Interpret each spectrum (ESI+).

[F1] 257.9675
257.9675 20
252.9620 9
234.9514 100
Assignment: No annotation. Elutes at 5.2 min.

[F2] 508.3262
508.3268 100 C28H46NO7+ (precursor)
490.3162 52 C28H44NO6+
472.3058 14 C28H42NO5+
454.2961 2
434.3263 10 C26H44NO4+
416.3151 4 C26H42NO3+
150.1278 2
110.0964 52 C7H12N+
93.0698 3 C7H9+
81.0699 2
Assignment: Ion formula C28H46NO7+; adduct and structure open. Elutes at 5.1 min.

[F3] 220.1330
220.1329 100 C13H18NO2+ (precursor)
202.1224 95 C13H16NO+
196.9667 11
196.8832 2
187.0987 4
Assignment: Likely formula C13H17NO2 ([M+H]+, ion C13H18NO2+). Elutes at 5.5 min.

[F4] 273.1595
273.1596 100 C16H21N2O2+ (precursor)
255.1492 85 C16H19N2O+
245.1288 2
240.1256 40 C15H16N2O+•
239.1182 2
227.1181 6 C14H15N2O+
226.1100 37 C14H14N2O+•
225.1023 3
Assignment: Likely formula C16H20N2O2 ([M+H]+, ion C16H21N2O2+). Elutes at 5.8 min.

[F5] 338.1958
338.1967 45 C18H28NO5+ (precursor)
321.1691 100 C18H25O5+
321.1332 14
303.1584 36 C18H23O4+
296.9170 28
265.1069 37 C14H17O5+
221.1172 17 C13H17O3+
219.1017 16 C13H15O3+
175.1118 16 C12H15O+
159.0805 14 C11H11O+
Assignment: Ion formula C18H28NO5+; adduct and structure open. Elutes at 5.4 min.

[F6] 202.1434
170.1172 100 C9H16NO2+
153.0907 19 C9H13O2+
152.1067 7 C9H14NO+
142.1224 12 C8H16NO+
135.0802 22 C9H11O+
125.0959 42 C8H13O+
124.1119 8 C8H14N+
107.0853 24 C8H11+
97.1010 28 C7H13+
83.0855 8 C6H11+
Assignment: Ion formula C10H20NO3+; adduct and structure open. Likely class: Fatty Acyls. Elutes at 5.2 min.

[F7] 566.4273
566.4276 100 C30H56N5O5+ (precursor)
548.4172 26 C30H54N5O4+
439.3647 7 C24H47N4O3+
435.3337 7 C24H43N4O3+
326.2806 11 C18H36N3O2+
213.1961 16 C12H25N2O+
209.1652 6 C12H21N2O+
196.1695 12 C12H22NO+
114.0913 11 C6H12NO+
100.1120 8 C6H14N+
Assignment: Likely formula C30H55N5O5 ([M+H]+, ion C30H56N5O5+). Likely class: Lactams. Elutes at 4.8 min.

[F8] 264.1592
264.1592 100 C15H22NO3+ (precursor)
247.1328 12 C15H19O3+
236.1644 9 C14H22NO2+
222.1488 18 C13H20NO2+
210.1124 8 C11H16NO3+
204.1383 7 C13H18NO+
192.1018 16 C11H14NO2+
150.0913 8 C9H12NO+
109.0283 9 C6H5O2+
105.0698 5 C8H9+
Assignment: Ion formula C15H22NO3+; adduct and structure open. Elutes at 6.3 min.

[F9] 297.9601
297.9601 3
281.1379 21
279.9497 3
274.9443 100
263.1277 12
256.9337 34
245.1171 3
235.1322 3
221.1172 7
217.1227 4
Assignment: Not annotated. Elutes at 4.5 min.

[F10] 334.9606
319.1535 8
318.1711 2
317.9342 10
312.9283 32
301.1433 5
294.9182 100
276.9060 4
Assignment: No annotation. Elutes at 5.1 min.

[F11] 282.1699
282.1706 19 C15H24NO4+ (precursor)
265.1434 100 C15H21O4+
258.9678 9
247.1328 12 C15H19O3+
235.9514 8
219.1380 19 C14H19O2+
139.0753 6 C8H11O2+
127.0753 15 C7H11O2+
121.0648 28 C8H9O+
93.0699 8 C7H9+
Assignment: Likely formula C15H20O4 ([M+NH4]+, ion C15H24NO4+). Elutes at 4.2 min.

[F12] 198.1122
198.1119 4 C10H16NO3+ (precursor)
174.9848 23
166.0862 100 C9H12NO2+
151.0627 13 C8H9NO2+•
123.0677 4
122.0599 2
120.0443 4
Assignment: Likely formula C10H15NO3 ([M+H]+, ion C10H16NO3+). Elutes at 4.2 min.

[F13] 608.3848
591.3589 9
221.1383 3 C10H21O5+
177.1122 20 C8H17O4+
175.0966 3
133.0859 67 C6H13O3+
131.0703 4
107.0703 2
89.0598 100 C4H9O2+
87.0441 13 C4H7O2+
Assignment: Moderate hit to HO-PEG13-OH, O(CCOCCOCCOCCO)CCOCCOCCOCCOCCOCCOCCOCCOCCO; C26H54O14 as [M+NH4]+. The formula is firmer than the structure. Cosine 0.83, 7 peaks. Elutes at 4.4 min.

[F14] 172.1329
172.1333 6 C9H18NO2+ (precursor)
155.1065 13 C9H15O2+
148.9770 10
137.0959 8 C9H13O+
119.0854 9 C9H11+
111.0804 4 C7H11O+
109.1012 100 C8H13+
95.0855 6 C7H11+
83.0856 5 C6H11+
81.0700 4 C6H9+
Assignment: Likely formula C9H14O2 ([M+NH4]+, ion C9H18NO2+). Elutes at 5.5 min.

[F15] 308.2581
308.2581 100 C19H34NO2+ (precursor)
240.1958 76 C14H26NO2+
238.1802 29 C14H24NO2+
184.1332 18 C10H18NO2+
172.1331 34 C9H18NO2+
170.1175 34 C9H16NO2+
116.0706 35 C5H10NO2+
104.0706 51 C4H10NO2+
98.0600 11 C5H8NO+
87.0441 11 C4H7O2+
Assignment: Ion formula C19H34NO2+; adduct and structure open. Elutes at 5.7 min.

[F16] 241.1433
241.1420 46 C13H21O4+ (precursor)
223.1328 100 C13H19O3+
217.9907 15
199.9801 30
183.1016 14 C10H15O3+
165.0911 26 C10H13O2+
123.1168 30 C9H15+
121.1011 14 C9H13+
101.0233 70 C4H5O3+
85.0285 14 C4H5O2+
Assignment: Likely formula C13H20O4 ([M+H]+, ion C13H21O4+). Elutes at 4.2 min.

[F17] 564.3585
547.3322 12 C24H51O13+
283.1753 3
221.1384 4 C10H21O5+ (piece *CCOCCOCCOCCOCCO)
177.1121 22 C8H17O4+ (piece *CCOCCOCCOCCO)
175.0965 3 C8H15O4+
133.0858 73 C6H13O3+ (piece *CCOCCOCCO)
131.0702 4 C6H11O3+
107.0702 3
89.0597 100 C4H9O2+ (piece *CCOCCO)
87.0441 11 C4H7O2+
Assignment: Neutral formula C24H50O13 ([M+NH4]+); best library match dodecaethylene glycol, SMILES OCCOCCOCCOCCOCCOCCOCCOCCOCCOCCOCCOCCO. Isomers are not excluded. (Organooxygen compounds). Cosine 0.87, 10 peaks. Elutes at 4.3 min.

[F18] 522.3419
522.3423 100 C29H48NO7+ (precursor)
504.3317 42 C29H46NO6+
486.3210 11 C29H44NO5+
448.3419 8 C27H46NO4+
430.3311 4 C27H44NO3+
154.1222 1
110.0964 52 C7H12N+
109.0648 1
93.0698 3 C7H9+
81.0699 2
Assignment: Ion formula C29H48NO7+; adduct and structure open. Elutes at 5.4 min.

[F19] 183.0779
183.0779 4 C6H16O4P+ (precursor)
155.0465 19 C4H12O4P+
127.0153 50 C2H8O4P+
116.9945 3
98.9840 100 H4O4P+
Assignment: Best structure, with high confidence: Triethyl phosphate, CCOP(=O)(OCC)OCC (C6H15O4P, [M+H]+). Likely class: Organic phosphoric acids and derivatives. Elutes at 5.0 min.
Ranked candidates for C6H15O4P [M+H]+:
- Triethyl phosphate, CCOP(=O)(OCC)OCC: 98%
- not listed: 2%

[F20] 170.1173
170.1174 100 C9H16NO2+ (precursor)
153.0909 27 C9H13O2+
142.1226 26 C8H16NO+
135.0803 34 C9H11O+
125.0960 70 C8H13O+
124.1120 40 C8H14N+
107.0854 66 C8H11+
97.1011 69 C7H13+
83.0856 35 C6H11+
79.0543 23 C6H7+
Assignment: Ion formula C9H16NO2+; adduct and structure open. May be an in-source fragment. Elutes at 5.3 min.

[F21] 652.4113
635.3828 5
460.8663 4
221.1385 4 C10H21O5+
177.1123 23 C8H17O4+
175.0969 3 C8H15O4+
133.0859 67 C6H13O3+
131.0703 5 C6H11O3+
107.0703 3
89.0598 100 C4H9O2+
87.0442 15 C4H7O2+
Assignment: Level 3: C28H58O15 | [M+NH4]+ | HO-PEG14-OH or isomer | OCCOCCOCCOCCOCCOCCOCCOCCOCCOCCOCCOCCOCCOCCO. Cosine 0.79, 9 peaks. Elutes at 4.6 min.

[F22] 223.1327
223.1328 53 C13H19O3+ (precursor)
205.1222 30 C13H17O2+
181.1221 61 C11H17O2+
165.0909 100 C10H13O2+
163.1116 37 C11H15O+
147.0804 23 C10H11O+
137.0960 28 C9H13O+
123.0803 75 C8H11O+
121.1011 26 C9H13+
107.0854 18 C8H11+
Assignment: Ion formula C13H19O3+; adduct and structure open. Elutes at 5.1 min.

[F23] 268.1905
268.1907 25 C15H26NO3+ (precursor)
251.1275 3
250.1804 3
209.1072 6
125.0961 25 C8H13O+
107.0855 100 C8H11+
105.0699 3
97.1012 14 C7H13+
95.0492 3
79.0544 5 C6H7+
Assignment: Ion formula C15H26NO3+; adduct and structure open. Elutes at 6.4 min.

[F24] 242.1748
242.1742 54 C13H24NO3+ (precursor)
225.1483 22 C13H21O3+
207.1379 34 C13H19O2+
189.1273 40 C13H17O+
179.1429 66 C12H19O+
171.1167 24 C13H15+
161.1324 100 C12H17+
133.1011 17 C10H13+
119.0854 19 C9H11+
95.0855 26 C7H11+
Assignment: Ion formula C13H24NO3+; adduct and structure open. Elutes at 6.1 min.

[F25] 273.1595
273.1595 100 C16H21N2O2+ (precursor)
256.1330 2
255.1491 76 C16H19N2O+
244.1204 3
240.1256 46 C15H16N2O+•
239.1180 2
227.1529 2
227.1179 6 C14H15N2O+
226.1100 38 C14H14N2O+•
225.1019 4 C14H13N2O+
Assignment: Likely formula C16H20N2O2 ([M+H]+, ion C16H21N2O2+). Elutes at 5.1 min.

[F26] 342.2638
342.2654 100 C19H36NO4+ (precursor)
325.1657 6
307.1548 10
307.1186 5
289.1443 5
140.1434 12 C9H18N+
133.0858 5
123.1168 20 C9H15+
89.0596 6
81.0700 7 C6H9+
Assignment: Ion formula C19H36NO4+; adduct and structure open. Likely class: Fatty Acyls. Elutes at 4.3 min.

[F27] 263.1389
263.1386 100 C14H19N2O3+ (precursor)
245.1282 13 C14H17N2O2+
239.9078 8
231.1131 13 C13H15N2O2+
222.1497 3
176.1070 76 C11H14NO+
162.0916 4 C10H12NO+
148.1118 5 C10H14N+
124.0759 4 C7H10NO+
120.0807 33 C8H10N+
Assignment: Ion formula C14H19N2O3+; adduct and structure open. Elutes at 4.9 min.

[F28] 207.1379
207.1350 42
190.1229 3
190.0859 4
189.1270 39 C13H17O+
161.0960 5 C11H13O+
151.0755 4 C9H11O2+
149.0961 3
123.1168 42 C9H15+
123.0805 3
85.0285 100 C4H5O2+
Assignment: Ion formula C13H19O2+; adduct and structure open. Elutes at 4.9 min.

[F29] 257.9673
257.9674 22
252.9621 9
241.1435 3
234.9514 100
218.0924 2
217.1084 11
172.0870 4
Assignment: No annotation. Elutes at 6.4 min.

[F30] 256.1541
239.1277 100 C13H19O4+
221.1173 43 C13H17O3+
197.1170 18 C11H17O3+
179.1065 21 C11H15O2+
163.0752 14 C10H11O2+
161.0961 14 C11H13O+
139.0753 25 C8H11O2+
137.0960 33 C9H13O+
125.0960 38 C8H13O+
85.0285 19 C4H5O2+
Assignment: Ion formula C13H22NO4+; adduct and structure open. Elutes at 5.8 min.

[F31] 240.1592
240.1593 37 C13H22NO3+ (precursor)
223.1328 100 C13H19O3+
205.1222 38 C13H17O2+
177.1273 14 C12H17O+
167.0701 10 C9H11O3+
149.0596 18
139.0753 25 C8H11O2+
123.0804 14 C8H11O+
111.0804 15 C7H11O+
83.0492 11 C5H7O+
Assignment: Ion formula C13H22NO3+; adduct and structure open. Elutes at 6.1 min.

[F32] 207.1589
190.0866 8
189.1016 16
162.0915 7
161.0958 6
148.0756 13
131.1066 100 C7H15O2+
117.0910 30 C6H13O2+
114.0547 9
99.0804 8 C6H11O+
91.0540 5 C7H7+
Assignment: Likely formula C10H22O4 ([M+H]+, ion C10H23O4+). Likely class: Organooxygen compounds. Elutes at 4.2 min.
Ranked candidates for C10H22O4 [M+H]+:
- COCC(C)OCC(C)OCC(C)O: 8%
- 3-[3-(3-methoxypropoxy)propoxy]propan-1-ol, COCCCOCCCOCCCO: 6%
- not listed: 86%

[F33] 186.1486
186.1486 100 C10H20NO2+ (precursor)
154.1224 34 C9H16NO+
137.0959 86 C9H13O+
136.1119 7 C9H14N+
134.0963 10 C9H12N+
119.0854 43 C9H11+
109.1011 68 C8H13+
95.0854 58 C7H11+
93.0698 17 C7H9+
91.0541 17 C7H7+
Assignment: Ion formula C10H20NO2+; adduct and structure open. Elutes at 5.5 min.

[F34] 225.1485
225.1486 23 C13H21O3+ (precursor)
207.1378 100 C13H19O2+
183.1378 8 C11H19O2+
167.1065 12 C10H15O2+
151.0752 9 C9H11O2+
123.1167 62 C9H15+
121.1010 8 C9H13+
107.0854 10 C8H11+
99.0440 13 C5H7O2+
85.0284 94 C4H5O2+
Assignment: Likely formula C13H20O3 ([M+H]+, ion C13H21O3+). Elutes at 4.9 min.

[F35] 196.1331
196.1331 100 C11H18NO2+ (precursor)
178.1226 85 C11H16NO+
168.1383 5 C10H18NO+
160.1121 8 C11H14N+
137.0961 15 C9H13O+
127.0325 6
123.0804 12 C8H11O+
121.0885 6
111.0804 21 C7H11O+
109.1013 18 C8H13+
Assignment: Ion formula C11H18NO2+; adduct and structure open. Elutes at 4.3 min.

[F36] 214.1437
214.1436 18 C11H20NO3+ (precursor)
197.1169 4 C11H17O3+
196.1329 8 C11H18NO2+
178.1225 11 C11H16NO+
153.0910 100 C9H13O2+
139.0752 4
125.0961 3
123.0803 3
111.0440 39 C6H7O2+
99.0441 3
Assignment: Ion formula C11H20NO3+; adduct and structure open. Elutes at 4.9 min.

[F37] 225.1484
225.1469 23 C13H21O3+ (precursor)
207.1378 43 C13H19O2+
179.1429 10 C12H19O+
161.1324 12 C12H17+
149.0960 6 C10H13O+
123.0804 2
121.1011 100 C9H13+
119.0854 2
105.0698 2
95.0854 2
Assignment: Likely formula C13H20O3 ([M+H]+, ion C13H21O3+). Elutes at 6.3 min.

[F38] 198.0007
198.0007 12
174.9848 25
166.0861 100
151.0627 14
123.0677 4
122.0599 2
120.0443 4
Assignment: Not annotated. Elutes at 4.1 min.

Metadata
Source given for the study: environmental samples
Instrument: Q Exactive
This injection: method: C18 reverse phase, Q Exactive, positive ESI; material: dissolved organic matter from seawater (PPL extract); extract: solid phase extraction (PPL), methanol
Title: Lab ETNP 2017 and 2018
